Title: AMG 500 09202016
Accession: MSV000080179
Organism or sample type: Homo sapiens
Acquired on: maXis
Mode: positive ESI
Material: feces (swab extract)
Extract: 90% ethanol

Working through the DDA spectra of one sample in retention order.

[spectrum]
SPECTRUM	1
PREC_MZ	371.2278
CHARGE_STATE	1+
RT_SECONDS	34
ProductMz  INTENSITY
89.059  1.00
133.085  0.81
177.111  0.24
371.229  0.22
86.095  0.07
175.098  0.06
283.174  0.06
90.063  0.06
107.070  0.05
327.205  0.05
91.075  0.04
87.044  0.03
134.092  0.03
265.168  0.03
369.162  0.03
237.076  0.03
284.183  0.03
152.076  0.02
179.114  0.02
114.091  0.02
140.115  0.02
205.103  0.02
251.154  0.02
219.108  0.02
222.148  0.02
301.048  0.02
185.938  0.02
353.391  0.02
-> Composition C16H35O9+; not identified further. (p = 0.99).
Peaks: 89.059 C4H9O2+; 91.075 C4H11O2+; 107.070 C4H11O3+; 133.085 C6H13O3+; 175.098 C8H15O4+; 177.111 C8H17O4+; 283.174 C12H27O7+; 371.229 precursor

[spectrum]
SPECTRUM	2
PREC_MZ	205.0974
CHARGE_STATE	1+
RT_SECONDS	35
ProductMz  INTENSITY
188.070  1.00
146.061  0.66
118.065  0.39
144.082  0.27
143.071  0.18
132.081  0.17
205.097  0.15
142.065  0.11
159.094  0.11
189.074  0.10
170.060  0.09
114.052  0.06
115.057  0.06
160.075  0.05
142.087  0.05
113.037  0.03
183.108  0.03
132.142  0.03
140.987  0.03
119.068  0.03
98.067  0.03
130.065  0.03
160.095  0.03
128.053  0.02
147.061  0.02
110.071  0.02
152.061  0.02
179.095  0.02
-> C11H12N2O2, seen as [M+H]+. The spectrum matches Tryptophan, NC(Cc1c[nH]c2ccccc12)C(=O)O (MSI level 2). Stereochemistry is not determined.
Peaks: 118.065 C8H8N+ from *c1c[nH]c2ccccc12; 130.065 C9H8N+ indolylmethyl (quinolinium); 132.081 C9H10N+ from *Cc1c[nH]c2ccccc12; 142.065 C10H8N+; 144.082 C10H10N+; 146.061 C9H8NO+; 160.075 C10H10NO+; 170.060 C11H8NO+; 188.070 C11H10NO2+; 205.097 precursor

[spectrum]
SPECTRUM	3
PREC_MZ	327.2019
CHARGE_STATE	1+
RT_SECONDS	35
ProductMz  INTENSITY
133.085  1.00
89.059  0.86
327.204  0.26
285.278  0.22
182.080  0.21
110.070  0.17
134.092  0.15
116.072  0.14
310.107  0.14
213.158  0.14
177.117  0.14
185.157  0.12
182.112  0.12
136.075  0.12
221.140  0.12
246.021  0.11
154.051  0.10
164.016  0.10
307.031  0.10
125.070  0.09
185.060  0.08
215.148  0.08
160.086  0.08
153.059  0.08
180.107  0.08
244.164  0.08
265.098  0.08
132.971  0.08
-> heptaethylene glycol, OCCOCCOCCOCCOCCOCCOCCO; C14H30O8, [M+H]+. No standard was run. Likely class: Organooxygen compounds. (p = 1.00).
Peaks: 89.059 C4H9O2+ from *CCOCCO; 133.085 C6H13O3+ from *CCOCCOCCO; 221.140 C10H21O5+ from *CCOCCOCCOCCOCCO; 327.204 precursor
Candidates for C14H30O8 [M+H]+, with the chance of each: heptaethylene glycol, OCCOCCOCCOCCOCCOCCOCCO 1.00; not listed 0.00

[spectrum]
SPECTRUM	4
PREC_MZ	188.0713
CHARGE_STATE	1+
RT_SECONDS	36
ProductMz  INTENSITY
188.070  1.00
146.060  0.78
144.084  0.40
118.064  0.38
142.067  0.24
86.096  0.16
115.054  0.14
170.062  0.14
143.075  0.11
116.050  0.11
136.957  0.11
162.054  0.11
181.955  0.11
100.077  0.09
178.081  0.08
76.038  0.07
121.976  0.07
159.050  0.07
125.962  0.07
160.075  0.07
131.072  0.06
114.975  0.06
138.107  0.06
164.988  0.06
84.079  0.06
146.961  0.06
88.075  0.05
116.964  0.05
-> Composition C11H10NO2+; not identified further. (p = 0.99).
Peaks: 115.054 C9H7+; 116.050 C8H6N+; 118.064 C8H8N+; 146.060 C9H8NO+; 160.075 C10H10NO+; 162.054 C9H8NO2+; 170.062 C11H8NO+; 188.070 precursor

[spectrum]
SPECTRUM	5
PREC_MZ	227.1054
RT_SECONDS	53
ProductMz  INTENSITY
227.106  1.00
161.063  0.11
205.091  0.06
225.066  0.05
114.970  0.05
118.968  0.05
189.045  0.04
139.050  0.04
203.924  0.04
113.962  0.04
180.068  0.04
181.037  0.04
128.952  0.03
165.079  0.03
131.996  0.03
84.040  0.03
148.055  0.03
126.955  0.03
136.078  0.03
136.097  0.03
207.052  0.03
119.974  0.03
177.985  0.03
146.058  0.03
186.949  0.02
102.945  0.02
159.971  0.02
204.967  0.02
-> No annotation.

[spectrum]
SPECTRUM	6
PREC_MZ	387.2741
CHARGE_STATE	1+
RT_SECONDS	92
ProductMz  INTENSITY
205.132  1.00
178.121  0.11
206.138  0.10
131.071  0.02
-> Composition C20H36N4NaO2+; not identified further. (p = 0.98).
Peaks: 178.121 C9H17NNaO+

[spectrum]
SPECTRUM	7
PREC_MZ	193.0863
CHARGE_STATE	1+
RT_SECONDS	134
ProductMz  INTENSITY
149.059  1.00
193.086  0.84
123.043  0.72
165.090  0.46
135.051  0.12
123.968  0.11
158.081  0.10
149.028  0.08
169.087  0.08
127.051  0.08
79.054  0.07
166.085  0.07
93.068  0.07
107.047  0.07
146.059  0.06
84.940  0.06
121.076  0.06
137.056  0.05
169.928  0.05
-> Composition C11H13O3+; not identified further. Another ion of the same compound would help confirm this. (p = 0.98).
Peaks: 79.054 C6H7+; 123.043 C7H7O2+; 149.059 C9H9O2+; 165.090 C10H13O2+; 193.086 precursor

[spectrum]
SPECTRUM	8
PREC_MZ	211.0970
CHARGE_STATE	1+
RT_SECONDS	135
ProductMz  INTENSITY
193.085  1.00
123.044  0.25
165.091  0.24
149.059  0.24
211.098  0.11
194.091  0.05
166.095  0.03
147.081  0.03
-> C11H15O4+; most likely C11H14O4 as [M+H]+. No structure assigned. (p = 1.00).
Peaks: 123.044 C7H7O2+; 149.059 C9H9O2+; 165.091 C10H13O2+; 193.085 C11H13O3+; 211.098 precursor
Candidates for C11H14O4 [M+H]+, with the chance of each: O=C(O)CCCCc1cc(O)cc(O)c1 0.42; 5-34DiHydroxyPhenylValeric acid, O=C(O)CCCCc1ccc(O)c(O)c1 0.08; not listed 0.50

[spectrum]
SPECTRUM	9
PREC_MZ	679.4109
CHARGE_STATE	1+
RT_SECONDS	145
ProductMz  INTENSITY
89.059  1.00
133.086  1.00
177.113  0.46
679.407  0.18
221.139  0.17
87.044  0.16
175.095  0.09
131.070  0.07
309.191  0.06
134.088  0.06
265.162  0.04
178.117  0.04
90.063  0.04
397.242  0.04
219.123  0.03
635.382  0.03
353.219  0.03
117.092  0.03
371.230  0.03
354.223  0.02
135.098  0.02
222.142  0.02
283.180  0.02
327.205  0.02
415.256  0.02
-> Composition C30H63O16+; not identified further. Likely class: Organooxygen compounds. (p = 0.98).
Peaks: 87.044 C4H7O2+; 89.059 C4H9O2+; 131.070 C6H11O3+; 133.086 C6H13O3+; 175.095 C8H15O4+; 177.113 C8H17O4+; 221.139 C10H21O5+; 309.191 C14H29O7+; 397.242 C18H37O9+; 679.407 precursor

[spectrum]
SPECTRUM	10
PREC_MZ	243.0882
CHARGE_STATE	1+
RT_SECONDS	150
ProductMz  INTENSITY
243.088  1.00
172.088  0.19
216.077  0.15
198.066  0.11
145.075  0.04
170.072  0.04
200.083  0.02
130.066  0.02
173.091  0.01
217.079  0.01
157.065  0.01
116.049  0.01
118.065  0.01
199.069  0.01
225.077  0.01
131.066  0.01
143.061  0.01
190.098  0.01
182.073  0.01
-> [M+H]+ of lumichrome (C12H10N4O2); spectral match. n1c(O)nc(O)c2nc3cc(C)c(C)cc3nc12.
Peaks: 118.065 C8H8N+; 130.066 C9H8N+; 145.075 C9H9N2+; 170.072 C10H8N3+; 172.088 C10H10N3+; 182.073 C11H8N3+; 198.066 C11H8N3O+; 200.083 C11H10N3O+; 216.077 C11H10N3O2+; 243.088 precursor

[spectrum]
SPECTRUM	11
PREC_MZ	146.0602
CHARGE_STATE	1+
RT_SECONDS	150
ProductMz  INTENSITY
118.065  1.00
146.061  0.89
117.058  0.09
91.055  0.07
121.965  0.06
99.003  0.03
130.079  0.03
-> Composition C9H8NO+; not identified further. (p = 1.00).
Peaks: 91.055 C7H7+; 118.065 C8H8N+; 146.061 precursor

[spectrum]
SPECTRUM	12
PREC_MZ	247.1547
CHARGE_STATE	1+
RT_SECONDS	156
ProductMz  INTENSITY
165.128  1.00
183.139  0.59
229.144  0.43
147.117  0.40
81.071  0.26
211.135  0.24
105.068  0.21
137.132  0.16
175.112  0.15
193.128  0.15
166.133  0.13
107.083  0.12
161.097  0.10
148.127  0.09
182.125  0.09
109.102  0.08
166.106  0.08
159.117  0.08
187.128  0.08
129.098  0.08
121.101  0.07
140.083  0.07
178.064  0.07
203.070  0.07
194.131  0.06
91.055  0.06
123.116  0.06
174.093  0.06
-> Composition C12H23O5+; not identified further. (p = 0.98).
Peaks: 81.071 C6H9+; 91.055 C7H7+; 109.102 C8H13+; 121.101 C9H13+; 123.116 C9H15+; 137.132 C10H17+; 147.117 C11H15+; 161.097 C11H13O+; 165.128 C11H17O+; 175.112 C12H15O+; 183.139 C11H19O2+; 211.135 C12H19O3+; 229.144 C12H21O4+
Candidates for C12H22O5 [M+H]+, with the chance of each: 3-hydroxydodecanedioic acid, O=C(O)CCCCCCCCC(O)CC(=O)O 0.19; 2-hydroxydodecanedioic acid, O=C(O)CCCCCCCCCC(O)C(=O)O 0.07; 6-hydroxydodecanedioic acid, O=C(O)CCCCCC(O)CCCCC(=O)O 0.04; not listed 0.70

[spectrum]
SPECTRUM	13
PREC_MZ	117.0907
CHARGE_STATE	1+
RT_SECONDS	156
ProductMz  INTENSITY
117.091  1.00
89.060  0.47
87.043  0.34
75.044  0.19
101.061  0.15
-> C6H13O2+; most likely C6H12O2 as [M+H]+. No structure assigned. Likely class: Fatty Acyls. (p = 0.96).
Peaks: 75.044 C3H7O2+; 87.043 C4H7O2+; 89.060 C4H9O2+; 101.061 C5H9O2+; 117.091 precursor
Candidates for C6H12O2 [M+H]+, with the chance of each: hexanoate, CCCCCC(=O)O 0.37; 4-Methylvaleric acid, CC(C)CCC(=O)O 0.07; 2-Methylvaleric Acid, CCCC(C)C(=O)O 0.04; 2,2-dimethylbutyric acid, CCC(C)(C)C(=O)O 0.03; 2-ethylbutyric acid, CCC(CC)C(=O)O 0.03; not listed 0.46

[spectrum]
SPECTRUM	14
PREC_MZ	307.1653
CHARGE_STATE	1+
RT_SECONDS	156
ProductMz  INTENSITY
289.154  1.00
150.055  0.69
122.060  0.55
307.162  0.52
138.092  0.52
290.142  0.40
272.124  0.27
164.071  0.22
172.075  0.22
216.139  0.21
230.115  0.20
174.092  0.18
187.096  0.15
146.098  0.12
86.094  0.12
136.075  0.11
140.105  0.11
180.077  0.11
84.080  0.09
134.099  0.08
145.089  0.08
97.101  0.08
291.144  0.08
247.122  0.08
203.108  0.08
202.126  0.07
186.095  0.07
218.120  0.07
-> C16H23N2O4+; most likely C16H22N2O4 as [M+H]+. No structure assigned. (p = 0.72).
Peaks: 84.080 C5H10N+; 97.101 C7H13+; 122.060 C7H8NO+; 136.075 C8H10NO+; 138.092 C8H12NO+; 146.098 C10H12N+; 150.055 C8H8NO2+; 164.071 C9H10NO2+; 172.075 C11H10NO+; 174.092 C11H12NO+; 187.096 C9H15O4+; 203.108 C13H15O2+; 216.139 C14H18NO+; 289.154 C16H21N2O3+; 307.162 precursor

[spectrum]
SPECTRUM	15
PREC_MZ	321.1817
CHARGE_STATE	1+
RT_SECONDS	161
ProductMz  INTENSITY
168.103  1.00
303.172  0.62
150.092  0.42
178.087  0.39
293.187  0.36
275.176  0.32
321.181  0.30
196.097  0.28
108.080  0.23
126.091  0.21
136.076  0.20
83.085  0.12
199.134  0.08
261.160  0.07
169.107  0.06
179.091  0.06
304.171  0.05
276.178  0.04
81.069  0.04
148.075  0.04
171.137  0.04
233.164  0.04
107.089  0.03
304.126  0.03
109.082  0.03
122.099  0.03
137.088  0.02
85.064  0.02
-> C17H25N2O4+; most likely C17H24N2O4 as [M+H]+. No structure assigned. (p = 0.90).
Peaks: 81.069 C6H9+; 83.085 C6H11+; 108.080 C7H10N+; 126.091 C7H12NO+; 136.076 C8H10NO+; 148.075 C9H10NO+; 150.092 C9H12NO+; 168.103 C9H14NO2+; 178.087 C10H12NO2+; 196.097 C10H14NO3+; 199.134 C11H19O3+; 261.160 C15H21N2O2+; 275.176 C16H23N2O2+; 293.187 C16H25N2O3+; 303.172 C17H23N2O3+; 321.181 precursor

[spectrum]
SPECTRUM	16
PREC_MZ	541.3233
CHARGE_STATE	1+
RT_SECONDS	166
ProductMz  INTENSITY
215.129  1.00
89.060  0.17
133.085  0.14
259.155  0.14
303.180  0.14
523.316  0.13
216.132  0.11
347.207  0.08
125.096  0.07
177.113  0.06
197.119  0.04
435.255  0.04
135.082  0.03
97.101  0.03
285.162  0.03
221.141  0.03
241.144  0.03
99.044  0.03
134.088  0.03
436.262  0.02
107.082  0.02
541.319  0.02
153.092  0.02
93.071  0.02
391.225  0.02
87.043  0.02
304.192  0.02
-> C25H49O12+; most likely C25H48O12 as [M+H]+. No structure assigned. (p = 0.93).
Peaks: 89.060 C4H9O2+; 125.096 C8H13O+; 133.085 C6H13O3+; 177.113 C8H17O4+; 215.129 C11H19O4+; 259.155 C13H23O5+; 303.180 C15H27O6+; 347.207 C17H31O7+; 523.316 C25H47O11+; 541.319 precursor
Candidates for C25H48O12 [M+H]+, with the chance of each: O=C(CCCCCCCC(=O)OCCOCCOCCOCCO)OCCOCCOCCOCCO (in silico) 0.09; O=C(O)CCCCCCCC(=O)OCCOCCOCCOCCOCCOCCOCCOCCO (in silico) 0.07; not listed 0.84

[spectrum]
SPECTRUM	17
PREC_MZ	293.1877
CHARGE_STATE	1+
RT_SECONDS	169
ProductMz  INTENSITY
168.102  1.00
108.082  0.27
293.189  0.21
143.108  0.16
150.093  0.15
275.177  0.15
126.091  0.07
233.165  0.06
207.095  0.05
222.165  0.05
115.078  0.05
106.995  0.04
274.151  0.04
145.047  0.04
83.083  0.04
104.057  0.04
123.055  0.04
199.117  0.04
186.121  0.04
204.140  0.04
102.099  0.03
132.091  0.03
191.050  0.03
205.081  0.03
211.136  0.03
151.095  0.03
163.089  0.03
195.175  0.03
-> Composition C16H25N2O3+; not identified further. (p = 0.98).
Peaks: 108.082 C7H10N+; 126.091 C7H12NO+; 143.108 C8H15O2+; 168.102 C9H14NO2+; 233.165 C14H21N2O+; 275.177 C16H23N2O2+; 293.189 precursor

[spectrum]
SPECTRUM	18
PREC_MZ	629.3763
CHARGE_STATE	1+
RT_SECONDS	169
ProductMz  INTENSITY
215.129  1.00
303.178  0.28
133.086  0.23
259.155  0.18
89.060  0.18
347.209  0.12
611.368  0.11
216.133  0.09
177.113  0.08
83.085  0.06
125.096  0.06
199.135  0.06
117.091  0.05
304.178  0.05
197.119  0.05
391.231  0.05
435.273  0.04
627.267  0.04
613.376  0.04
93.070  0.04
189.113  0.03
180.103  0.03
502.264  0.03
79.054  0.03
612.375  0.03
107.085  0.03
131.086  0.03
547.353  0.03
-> C29H57O14+; most likely C29H56O14 as [M+H]+. No structure assigned. (p = 0.90).
Peaks: 83.085 C6H11+; 89.060 C4H9O2+; 117.091 C6H13O2+; 125.096 C8H13O+; 133.086 C6H13O3+; 177.113 C8H17O4+; 197.119 C11H17O3+; 215.129 C11H19O4+; 259.155 C13H23O5+; 303.178 C15H27O6+; 347.209 C17H31O7+; 391.231 C19H35O8+; 611.368 C29H55O13+
Candidates for C29H56O14 [M+H]+, with the chance of each: O=C(O)CCCCCCCC(=O)OCCOCCOCCOCCOCCOCCOCCOCCOCCOCCO (in silico) 0.14; O=C(CCCCCCCC(=O)OCCOCCOCCOCCOCCO)OCCOCCOCCOCCOCCO (in silico) 0.03; O=C(CCCCCCCC(=O)OCCOCCOCCOCCOCCOCCO)OCCOCCOCCOCCO (in silico) 0.03; not listed 0.80

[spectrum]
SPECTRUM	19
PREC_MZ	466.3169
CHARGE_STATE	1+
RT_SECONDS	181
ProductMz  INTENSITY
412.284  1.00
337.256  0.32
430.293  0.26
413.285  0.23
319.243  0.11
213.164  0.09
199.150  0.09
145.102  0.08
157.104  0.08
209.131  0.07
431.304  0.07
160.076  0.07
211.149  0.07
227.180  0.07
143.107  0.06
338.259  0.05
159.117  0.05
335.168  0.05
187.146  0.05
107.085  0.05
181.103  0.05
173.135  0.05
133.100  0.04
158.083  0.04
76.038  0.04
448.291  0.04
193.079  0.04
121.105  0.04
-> Formula C26H43NO6, ion [M+H]+. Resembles glycocholic acid (CC(CCC(=O)NCC(=O)O)C1CCC2C3C(O)CC4CC(O)CCC4(C)C3CC(O)C12C) but not peak for peak; possibly an isomer.
Peaks: 107.085 C8H11+; 145.102 C11H13+; 159.117 C12H15+; 199.150 C15H19+; 209.131 C16H17+; 211.149 C16H19+; 213.164 C16H21+; 227.180 C17H23+; 319.243 C24H31+; 337.256 C17H37O6+; 412.284 C26H38NO3+; 430.293 C26H40NO4+

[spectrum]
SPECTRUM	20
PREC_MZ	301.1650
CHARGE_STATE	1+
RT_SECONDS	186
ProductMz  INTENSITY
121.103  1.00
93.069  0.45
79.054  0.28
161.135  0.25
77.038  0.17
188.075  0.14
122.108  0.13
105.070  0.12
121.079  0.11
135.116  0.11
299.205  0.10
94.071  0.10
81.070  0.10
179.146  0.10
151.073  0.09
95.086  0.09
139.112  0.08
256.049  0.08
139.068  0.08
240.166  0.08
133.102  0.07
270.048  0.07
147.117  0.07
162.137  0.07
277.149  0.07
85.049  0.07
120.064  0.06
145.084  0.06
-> Composition C15H25O6+; not identified further. (p = 0.90).
Peaks: 77.038 C6H5+; 79.054 C6H7+; 81.070 C6H9+; 93.069 C7H9+; 95.086 C7H11+; 105.070 C8H9+; 121.103 C9H13+; 133.102 C10H13+; 135.116 C10H15+; 139.112 C9H15O+; 147.117 C11H15+

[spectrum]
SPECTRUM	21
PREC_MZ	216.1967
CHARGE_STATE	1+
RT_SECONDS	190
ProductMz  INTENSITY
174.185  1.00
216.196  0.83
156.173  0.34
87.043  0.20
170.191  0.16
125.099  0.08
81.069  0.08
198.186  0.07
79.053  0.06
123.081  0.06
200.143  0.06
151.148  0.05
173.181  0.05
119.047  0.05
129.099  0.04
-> C12H26NO2+; most likely C12H25NO2 as [M+H]+. No structure assigned. Likely class: Carboxylic acids and derivatives. (p = 0.95).
Peaks: 79.053 C6H7+; 81.069 C6H9+; 87.043 C4H7O2+; 151.148 C11H19+; 156.173 C10H22N+; 170.191 C11H24N+; 174.185 C10H24NO+; 198.186 C12H24NO+; 216.196 precursor
Candidates for C12H25NO2 [M+H]+, with the chance of each: CCCCCCCCN(CCO)C(C)=O (in silico) 0.20; not listed 0.80

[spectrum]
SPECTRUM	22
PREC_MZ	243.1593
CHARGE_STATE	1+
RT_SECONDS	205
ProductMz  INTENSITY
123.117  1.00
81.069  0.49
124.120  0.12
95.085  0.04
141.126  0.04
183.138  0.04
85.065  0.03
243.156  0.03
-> C13H23O4+; most likely C13H22O4 as [M+H]+. No structure assigned. (p = 0.93).
Peaks: 81.069 C6H9+; 95.085 C7H11+; 123.117 C9H15+
